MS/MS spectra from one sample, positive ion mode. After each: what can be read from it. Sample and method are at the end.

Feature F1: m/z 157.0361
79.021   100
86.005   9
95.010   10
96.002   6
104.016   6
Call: Composition C4H13O2S2+; not identified further. (p = 0.97). tR 480 s.
Fragment ions: 79.021 C2H7OS+ (C2H6OS lost)

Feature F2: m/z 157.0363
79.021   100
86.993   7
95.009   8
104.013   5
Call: Composition C4H13O2S2+; not identified further. (p = 0.97). tR 482 s.
Fragment ions: 79.021 C2H7OS+ (C2H6OS lost)

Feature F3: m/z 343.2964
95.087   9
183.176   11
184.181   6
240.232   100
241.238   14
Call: Composition C19H39N2O3+; not identified further. Class: Carboxylic acids and derivatives. (p = 1.00). tR 186 s.
Fragment ions: 95.087 C7H11+; 183.176 C12H23O+; 240.232 C15H30NO+

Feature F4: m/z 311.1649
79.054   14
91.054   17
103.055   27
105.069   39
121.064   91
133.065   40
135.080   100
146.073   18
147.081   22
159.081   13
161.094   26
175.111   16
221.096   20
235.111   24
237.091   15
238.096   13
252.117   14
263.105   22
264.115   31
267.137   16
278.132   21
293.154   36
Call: Composition C20H23O3+; not identified further. (p = 0.99). tR 126 s.
Fragment ions: 79.054 C6H7+; 91.054 C7H7+; 103.055 C8H7+; 105.069 C8H9+; 121.064 C8H9O+; 133.065 C9H9O+; 135.080 C9H11O+; 147.081 C10H11O+; 159.081 C11H11O+; 161.094 C11H13O+; 175.111 C12H15O+; 221.096 C16H13O+ (C4H10O2 lost); 235.111 C17H15O+ (C3H8O2 lost); 237.091 C16H13O2+ (C4H10O lost); 263.105 C18H15O2+ (C2H8O lost); 267.137 C18H19O2+ (C2H4O lost); 293.154 C20H21O2+ (H2O lost)

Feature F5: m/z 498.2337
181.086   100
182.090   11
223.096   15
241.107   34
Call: Composition C24H36NO10+; not identified further. This ion alone may not settle the call. (p = 0.95). tR 148 s.
Fragment ions: 181.086 C10H13O3+; 223.096 C12H15O4+; 241.107 C12H17O5+

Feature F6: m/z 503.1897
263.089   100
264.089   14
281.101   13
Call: Composition C24H32NaO10+; not identified further. (p = 0.97). tR 147 s.

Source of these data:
Acquired on: Maxis II HD Bruker q-TOF
Material: 4-(3-hydroxybutyl)phenol
Run type: standard
Data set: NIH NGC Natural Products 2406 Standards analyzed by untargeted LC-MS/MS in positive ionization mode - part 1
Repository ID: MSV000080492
